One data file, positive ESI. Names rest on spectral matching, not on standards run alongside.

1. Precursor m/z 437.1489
over 25%: [207.0919 [C14H11N2+] 235.0980 [C14H11N4+]]
5 to 25%: [180.0810 [C13H10N+] 190.0654 [C14H8N+] 203.0585 [C8H12ClN2O2+] 206.0842]
up to 5%: [153.0701 [C12H9+] 178.0779 192.0684 267.1242]
Call: C22H21ClN6O2, seen as [M+H]+. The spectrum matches Losartan carboxylic acid, c1(-c2nn[nH]n2)ccccc1-c1ccc(Cn2c(CCCC)nc(Cl)c2C(=O)O)cc1 (MSI level 2). Compound class: Benzene and substituted derivatives. RT = 1012 s

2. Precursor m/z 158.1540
over 25%: [158.1542 [C9H20NO+ precursor]]
5 to 25%: [102.0915 [C5H12NO+ (loss of C4H8)]]
up to 5%: [57.0702 [C4H9+] 83.0857 [C6H11+ (loss of C3H9NO)] 98.0966 116.1072 [C6H14NO+ (loss of C3H6)] 143.0812 143.0866]
Call: Ion C9H20NO+, likely [M+H]+ of C9H19NO; structure open. Estimated probability 0.97. RT = 1012 s

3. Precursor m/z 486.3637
over 25%: [59.0494 [C3H7O+] 103.0756 [C5H11O2+]]
5 to 25%: [117.0913 [C6H13O2+] 161.1175 [C8H17O3+]]
up to 5%: [57.0338 [C3H5O+] 101.0600 103.0392 115.0756 175.1332]
Call: Ion C23H52NO9+, likely [M+NH4]+ of C23H48O9; structure open. Likely class: Organooxygen compounds. Estimated probability 0.97. RT = 1014 s.
Chance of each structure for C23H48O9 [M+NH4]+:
CC(O)COC(C)COC(C)COC(C)COC(C)COC(C)COC(C)COCCO (in silico): 0.09
CC(CO)OCC(C)OCC(C)OCC(C)OCC(C)OCC(C)OCC(C)OCCO (in silico): 0.03
none of these: 0.88

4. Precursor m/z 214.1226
over 25%: [169.1015 [C13H13+ (loss of CH3NO)] 171.1171 [C13H15+ (loss of HNCO)] 214.1228 [C14H16NO+ precursor]]
5 to 25%: [129.0701 [C10H9+ (loss of C4H7NO)]]
up to 5%: [91.0543 [C7H7+] 117.0701 131.0492 141.0700 [C11H9+ (loss of C3H7NO)] 143.0858 [C11H11+ (loss of C3H5NO)] 186.1278 197.0965 [C14H13O+ (loss of NH3)]]
Call: Ion formula C14H16NO+; adduct and structure open. Estimated probability 1.00. RT = 1016 s

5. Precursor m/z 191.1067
over 25%: [145.1014 [C11H13+ (loss of CH2O2)] 173.0964 [C12H13O+ (loss of H2O)] 191.1071 [C12H15O2+ precursor]]
5 to 25%: [91.0544 [C7H7+] 95.0858 [C7H11+ (loss of C5H4O2)] 105.0701 [C8H9+ (loss of C4H6O2)] 107.0857 [C8H11+ (loss of C4H4O2)] 117.0701 [C9H9+ (loss of C3H6O2)] 119.0858 [C9H11+ (loss of C3H4O2)] 121.1014 [C9H13+ (loss of C3H2O2)] 131.0857 [C10H11+ (loss of C2H4O2)] 133.1014 [C10H13+ (loss of C2H2O2)] 135.0442 [C8H7O2+ (loss of C4H8)] 135.0806 [C9H11O+ (loss of C3H4O)] 135.1170 [C10H15+ (loss of C2O2)] 147.1171 [C11H15+ (loss of CO2)] 149.0600 [C9H9O2+ (loss of C3H6)] 149.0964 [C10H13O+ (loss of C2H2O)] 149.1327 163.1120 [C11H15O+ (loss of CO)] 163.1483 173.1327]
Call: Ion formula C12H15O2+; adduct and structure open. Estimated probability 1.00. RT = 1017 s

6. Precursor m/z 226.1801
over 25%: [81.0700 [C6H9+] 83.0857 [C6H11+] 95.0857 [C7H11+] 163.1484 [C12H19+ (loss of CH5NO2)] 180.1749 [C12H22N+ (loss of CH2O2)] 226.1803 [C13H24NO2+ precursor]]
5 to 25%: [57.0702 [C4H9+] 67.0544 [C5H7+] 69.0701 [C5H9+] 93.0701 [C7H9+] 97.0651 [C6H9O+] 97.1014 [C7H13+] 100.0759 [C5H10NO+] 107.0857 [C8H11+] 111.0807 [C7H11O+] 121.1014 [C9H13+] 124.1123 [C8H14N+] 138.1279 [C9H16N+ (loss of C4H8O2)] 173.1329 [C13H17+ (loss of 2 H2O + NH3)] 181.1590 [C12H21O+ (loss of CH3NO)] 198.1856 [C12H24NO+ (loss of CO)] 208.1701 [C13H22NO+ (loss of H2O)]]
Call: Ion formula C13H24NO2+; adduct and structure open. Estimated probability 1.00. RT = 1017 s

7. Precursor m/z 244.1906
over 25%: [180.1750 [C12H22N+ (loss of CH2O2 + H2O)] 226.1803 [C13H24NO2+ (loss of H2O)]]
5 to 25%: [67.0545 [C5H7+] 81.0702 [C6H9+] 83.0858 [C6H11+] 93.0702 [C7H9+] 95.0858 [C7H11+] 97.1014 [C7H13+] 163.1486 [C12H19+ (loss of CH7NO3)] 173.1331 [C13H17+ (loss of H9NO3)] 181.1589 [C12H21O+ (loss of CH5NO2)] 184.1126 184.1207 188.0791 198.0925 198.1363 198.1862 [C12H24NO+ (loss of CH2O2)] 202.1315 212.1075 226.0865 226.1222 227.1639 [C13H23O3+ (loss of NH3)]]
Call: Ion C13H26NO3+, likely [M+H]+ of C13H25NO3; structure open. Estimated probability 0.83. RT = 1018 s

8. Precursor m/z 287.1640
over 25%: [269.1541 [C18H21O2+ (loss of H2O)] 287.1641 [C18H23O3+ precursor]]
5 to 25%: [227.1434 [C16H19O+ (loss of C2H4O2)] 241.1591 [C17H21O+ (loss of CH2O2)] 259.1697 [C17H23O2+ (loss of CO)] 269.0450 269.1895]
up to 5%: [95.0858 [C7H11+] 107.0859 [C8H11+] 145.1015 [C11H13+] 147.1172 [C11H15+] 159.1171 [C12H15+] 171.1171 [C13H15+] 173.1329 [C13H17+] 185.1333 [C14H17+] 199.1486 [C15H19+ (loss of C3H4O3)] 209.1329 [C16H17+ (loss of C2H6O3)] 213.1644 [C16H21+ (loss of C2H2O3)] 223.1484 [C17H19+ (loss of CH2O2 + H2O)] 227.1072 [C15H15O2+ (loss of C3H8O)] 227.1795 241.1952]
Call: Ion formula C18H23O3+; adduct and structure open. Estimated probability 1.00. RT = 1020 s

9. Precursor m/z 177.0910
over 25%: [149.0964 [C10H13O+ (loss of CO)] 177.0913 [C11H13O2+ precursor]]
5 to 25%: [107.0857 [C8H11+ (loss of C3H2O2)] 121.0650 [C8H9O+ (loss of C3H4O)] 121.1014 [C9H13+ (loss of C2O2)] 131.0858 [C10H11+ (loss of CH2O2)] 159.0807 [C11H11O+ (loss of H2O)]]
up to 5%: [69.0701 81.0700 83.0856 91.0544 93.0701 [C7H9+ (loss of C4H4O2)] 95.0856 [C7H11+ (loss of C4H2O2)] 105.0702 109.0652 117.0700 119.0857 133.1015 [C10H13+ (loss of CO2)] 135.0806 [C9H11O+ (loss of C2H2O)] 135.1170 149.1324 159.1171]
Call: Ion formula C11H13O2+; adduct and structure open. Estimated probability 1.00. RT = 1021 s

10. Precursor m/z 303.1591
over 25%: [257.1539 [C17H21O2+ (loss of CH2O2)] 285.1488 [C18H21O3+ (loss of H2O)] 303.1587 [C18H23O4+ precursor]]
5 to 25%: [111.0806 [C7H11O+] 169.1227 [C10H17O2+] 211.1485 [C16H19+ (loss of C2H4O4)] 243.1384 [C16H19O2+ (loss of C2H4O2)] 271.1675 285.1849]
up to 5%: [59.0495 [C3H7O+] 81.0701 83.0857 95.0857 [C7H11+] 147.1171 159.1172 [C12H15+] 197.1329 [C15H17+] 225.1279 239.1432 [C17H19O+ (loss of CH2O2 + H2O)] 243.1745 257.1888 259.1678 267.1749]
Call: Ion formula C18H23O4+; adduct and structure open. Estimated probability 0.98. RT = 1027 s

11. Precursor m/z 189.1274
over 25%: [189.1278 [C13H17O+ precursor]]
5 to 25%: [95.0858 [C7H11+ (loss of C6H6O)] 105.0701 [C8H9+ (loss of C5H8O)] 119.0494 [C8H7O+ (loss of C5H10)] 119.0858 [C9H11+ (loss of C4H6O)] 133.1014 [C10H13+ (loss of C3H4O)] 147.1171 [C11H15+ (loss of C2H2O)] 161.0964 [C11H13O+ (loss of C2H4)] 161.1328 [C12H17+ (loss of CO)] 171.1171 [C13H15+ (loss of H2O)]]
up to 5%: [69.0701 [C5H9+] 81.0701 [C6H9+] 83.0857 [C6H11+] 91.0545 [C7H7+ (loss of C6H10O)] 107.0858 [C8H11+ (loss of C5H6O)] 109.1014 [C8H13+ (loss of C5H4O)] 121.1013 [C9H13+ (loss of C4H4O)] 131.0860 [C10H11+ (loss of C3H6O)] 143.0858 [C11H11+ (loss of C2H6O)] 145.1014 [C11H13+ (loss of C2H4O)] 147.0808 [C10H11O+ (loss of C3H6)] 171.0809]
Call: Ion formula C13H17O+; adduct and structure open. Estimated probability 1.00. RT = 1030 s

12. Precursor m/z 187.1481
over 25%: [145.1015 [C11H13+ (loss of C3H6)] 187.1485 [C14H19+ precursor]]
5 to 25%: [131.0858 [C10H11+ (loss of C4H8)] 159.1172 [C12H15+ (loss of C2H4)]]
up to 5%: [57.0701 81.0701 [C6H9+] 88.0217 93.0701 95.0857 105.0701 [C8H9+ (loss of C6H10)] 107.0859 117.0700 [C9H9+ (loss of C5H10)] 119.0858 [C9H11+ (loss of C5H8)] 130.1593 143.0858 [C11H11+ (loss of C3H8)] 145.0648 158.1094 159.0808 169.1014 172.0884 172.1251]
Call: Ion formula C14H19+; adduct and structure open. Estimated probability 1.00. RT = 1032 s

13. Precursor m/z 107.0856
over 25%: [79.0544 [C6H7+ (loss of C2H4)] 91.0545 [C7H7+ (loss of CH4)] 105.0702 107.0858 [C8H11+ precursor]]
5 to 25%: [65.0388 [C5H5+ (loss of C3H6)] 95.0494]
up to 5%: [67.0545 92.0623 105.0449]
Call: Ion formula C8H11+; adduct and structure open. Estimated probability 1.00. RT = 1032 s

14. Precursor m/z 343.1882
over 25%: [55.0546 [C4H7+] 57.0702 [C4H9+] 83.0857 [C6H11+] 98.9844 [H4O4P+] 101.0964 [C6H13O+] 143.0107 [C2H8O5P+]]
5 to 25%: [59.0494 [C3H7O+] 89.0599 [C4H9O2+] 125.0001 [C2H6O4P+] 185.0272 199.0427 199.0734 [C6H16O5P+] 243.0995 [C8H20O6P+] 259.0605 297.1487 325.1445 325.1795 325.2163]
up to 5%: [95.0858 [C7H11+] 187.0370 [C4H12O6P+] 255.0650 299.1637]
Call: Ion C14H32O7P+, likely [M+H]+ of C14H31O7P; structure open. Likely class: Organic phosphoric acids and derivatives. Estimated probability 0.94. RT = 1032 s.
Chance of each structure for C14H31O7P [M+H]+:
bis(2-butoxyethyl) 2-hydroxyethyl phosphate, CCCCOCCOP(=O)(OCCO)OCCOCCCC: 0.30
CCCCOCCOCCOP(=O)(O)OCCOCCCC (in silico): 0.11
none of these: 0.59

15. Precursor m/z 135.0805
over 25%: [79.0544 [C6H7+ (loss of C3H4O)] 107.0858 [C8H11+ (loss of CO)] 135.0806 [C9H11O+ precursor]]
5 to 25%: [91.0545 [C7H7+ (loss of C2H4O)] 93.0701 [C7H9+ (loss of C2H2O)] 105.0701 [C8H9+ (loss of CH2O)] 107.0494 [C7H7O+ (loss of C2H4)] 109.0650 [C7H9O+ (loss of C2H2)] 115.0545 117.0701 [C9H9+ (loss of H2O)]]
up to 5%: [55.0181 [C3H3O+ (loss of C6H8)] 55.0545 65.0387 67.0544 69.0336 69.0701 [C5H9+ (loss of C4H2O)] 81.0701 95.0494 [C6H7O+ (loss of C3H4)] 119.0606 119.0859 120.0572]
Call: Ion formula C9H11O+; adduct and structure open. Estimated probability 1.00. RT = 1033 s

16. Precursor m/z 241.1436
over 25%: [107.0858 [C8H11+] 135.0807 [C9H11O+] 163.0757 [C10H11O2+ (loss of C3H10O2)]]
5 to 25%: [69.0337 [C4H5O+] 95.0858 [C7H11+] 117.0701 [C9H9+] 157.1017 [C12H13+ (loss of CH8O4)] 167.1070 [C10H15O2+ (loss of C3H6O2)] 171.1170 181.1017 181.1227 [C11H17O2+ (loss of C2H4O2)] 185.0966 185.1328 191.1072 [C12H15O2+ (loss of CH6O2)] 195.1174 197.1329 199.1125 199.1486 213.1279 213.1644 223.1125 223.1486]
Call: Ion C13H21O4+, likely [M+H]+ of C13H20O4; structure open. Estimated probability 0.93. RT = 1034 s

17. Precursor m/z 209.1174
over 25%: [117.0701 [C9H9+ (loss of C3H8O3)] 135.0807 [C9H11O+ (loss of C3H6O2)] 163.0757 [C10H11O2+ (loss of C2H6O)]]
5 to 25%: [107.0858 [C8H11+] 119.0858 [C9H11+ (loss of C3H6O3)] 121.0650 [C8H9O+ (loss of C4H8O2)] 121.1014 [C9H13+ (loss of C3H4O3)] 145.0651 [C10H9O+ (loss of C2H8O2)] 149.0966 [C10H13O+ (loss of C2H4O2)] 149.1328 191.1071 [C12H15O2+ (loss of H2O)] 191.1434 209.1177 [C12H17O3+ precursor]]
up to 5%: [93.0702 95.0858 109.1014 135.1171 [C10H15+ (loss of C2H2O3)] 151.1121 [C10H15O+ (loss of C2H2O2)] 153.0912 163.1118 [C11H15O+ (loss of CH2O2)] 163.1484 181.1013]
Call: Ion formula C12H17O3+; adduct and structure open. Estimated probability 1.00. RT = 1035 s

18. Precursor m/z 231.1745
over 25%: [161.0963 [C11H13O+ (loss of C5H10)] 231.1745 [C16H23O+ precursor]]
5 to 25%: [69.0701 [C5H9+] 133.1014 [C10H13+ (loss of C6H10O)] 147.1171 [C11H15+ (loss of C5H8O)] 175.1120 [C12H15O+ (loss of C4H8)] 185.0965 185.1328 [C14H17+ (loss of C2H6O)] 189.1277 [C13H17O+ (loss of C3H6)] 213.1640 [C16H21+ (loss of H2O)]]
up to 5%: [119.0857 145.1014 147.0807 157.1015 [C12H13+ (loss of C4H10O)] 159.1172 171.1171 [C13H15+ (loss of C3H8O)] 173.1328 [C13H17+ (loss of C3H6O)] 187.1485 [C14H19+ (loss of C2H4O)] 189.1640 190.1355 203.1436 213.1277]
Call: Ion formula C16H23O+; adduct and structure open. Estimated probability 0.99. RT = 1036 s

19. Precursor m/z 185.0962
over 25%: [185.0965 [C13H13O+ precursor]]
5 to 25%: [157.1015 [C12H13+ (loss of CO)] 170.0729 [C12H10O+•]]
up to 5%: [57.0701 69.0701 [C5H9+] 71.0858 83.0857 85.1012 104.0622 111.0807 125.1327 129.0185 129.0700 [C10H9+ (loss of C3H4O)] 142.0780 143.0859 [C11H11+ (loss of C2H2O)] 149.1328 153.0702 [C12H9+ (loss of CH4O)] 154.0780 [C12H10+•] 155.0858 [C12H11+ (loss of CH2O)] 157.0648 [C11H9O+ (loss of C2H4)] 167.1435 170.1093]
Call: Ion formula C13H13O+; adduct and structure open. Estimated probability 1.00. RT = 1040 s

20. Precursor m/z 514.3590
over 25%: [59.0494 [C3H7O+] 131.0705 [C6H11O3+]]
5 to 25%: [103.0756 [C5H11O2+] 117.0912 [C6H13O2+]]
up to 5%: [57.0338 175.1332]
Call: Ion C24H52NO10+, likely [M+NH4]+ of C24H48O10; structure open. Estimated probability 0.98. RT = 1048 s.
Chance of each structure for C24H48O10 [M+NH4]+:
CC(O)COC(C)COC(C)COC(C)COC(C)COC(C)COC(C)COC(C)C(=O)O (in silico): 0.16
CC(O)COC(C)COC(C)COC(C)C(=O)OC(C)COC(C)COC(C)COC(C)CO: 0.08
CC(O)COC(C)COC(C)COC(C)COC(C)COC(C)COC(C)COCCC(=O)O: 0.04
none of these: 0.72

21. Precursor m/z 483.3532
over 25%: [59.0494 [C3H7O+]]
5 to 25%: [57.0338 [C3H5O+] 117.0912 [C6H13O2+]]
up to 5%: [99.0807 [C6H11O+] 115.0756 [C6H11O2+] 175.1331 [C9H19O3+] 271.1445 465.1687]
Call: Putatively PPG (8) (C24H50O9, [M+H]+): CC(O)COC(C)COC(C)COC(C)COC(C)COC(C)COC(C)COC(C)CO. Compound class: Organic oxygen compounds > Organooxygen compounds. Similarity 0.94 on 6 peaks. RT = 1051 s

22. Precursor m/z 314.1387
over 25%: [138.0915 [C8H12NO+] 149.0235 [C8H5O3+] 166.1229 [C10H16NO+] 296.1283 [C18H18NO3+ (loss of H2O)] 314.1388 [C18H20NO4+ precursor]]
5 to 25%: [240.1020 [C15H14NO2+ (loss of C3H6O2)] 268.0969 [C16H14NO3+ (loss of C2H6O)] 285.0997 [C16H15NO4+•]]
up to 5%: [267.0891 286.1076 [C16H16NO4+ (loss of C2H4)]]
Call: [M+H]+ of 2-[4-(Diethylamino)-2-hydroxybenzoyl]benzoic acid (C18H19NO4); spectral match. CCN(CC)c1ccc(C(=O)c2ccccc2C(=O)O)c(O)c1. RT = 1052 s

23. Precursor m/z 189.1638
over 25%: [189.1637 [C14H21+ precursor]]
5 to 25%: [95.0857 [C7H11+ (loss of C7H10)] 105.0700 [C8H9+ (loss of C6H12)] 119.0857 [C9H11+ (loss of C5H10)] 133.1014 [C10H13+ (loss of C4H8)] 147.1170 [C11H15+ (loss of C3H6)] 171.1170]
up to 5%: [69.0700 [C5H9+] 81.0700 [C6H9+] 83.0856 [C6H11+] 91.0542 [C7H7+ (loss of C7H14)] 107.0857 [C8H11+ (loss of C6H10)] 109.1013 [C8H13+ (loss of C6H8)] 121.1014 [C9H13+ (loss of C5H8)] 131.0856 [C10H11+ (loss of C4H10)] 143.0857 145.1014 [C11H13+ (loss of C3H8)] 146.1092 [C11H14+•] 147.0806 156.0936 161.0963 161.1326 [C12H17+ (loss of C2H4)]]
Call: Ion formula C14H21+; adduct and structure open. Estimated probability 1.00. RT = 1054 s

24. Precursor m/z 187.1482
over 25%: [145.1014 [C11H13+ (loss of C3H6)] 187.1484 [C14H19+ precursor]]
5 to 25%: [159.1171 [C12H15+ (loss of C2H4)]]
up to 5%: [81.0701 119.0858 [C9H11+ (loss of C5H8)] 131.0858 [C10H11+ (loss of C4H8)] 158.1093 159.0808 172.1249]
Call: Ion formula C14H19+; adduct and structure open. Estimated probability 1.00. RT = 1055 s

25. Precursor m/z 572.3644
over 25%: [59.0494 [C3H7O+] 117.0548 [C5H9O3+] 131.0705 [C6H11O3+]]
5 to 25%: [87.0442 [C4H7O2+] 89.0599 [C4H9O2+] 103.0756 [C5H11O2+] 115.0756 [C6H11O2+] 117.0912 [C6H13O2+] 133.0861 [C6H13O3+]]
up to 5%: [57.0338 73.0285 85.0649 99.0805 101.0599 129.0913 141.0910 143.1068 [C8H15O2+] 175.1333 189.1127]
Call: Ion C26H54NO12+, likely [M+NH4]+ of C26H50O12; structure open. Estimated probability 0.97. RT = 1055 s

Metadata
MS platform: Q Exactive HF
Sample: method: LC-HRMS Q Exactive HF, positive mode; material: river surface water; extract: solid-phase extraction (HLB disk), acetonitrile/water 10:90; setting: river, Luxembourg monitoring
Project: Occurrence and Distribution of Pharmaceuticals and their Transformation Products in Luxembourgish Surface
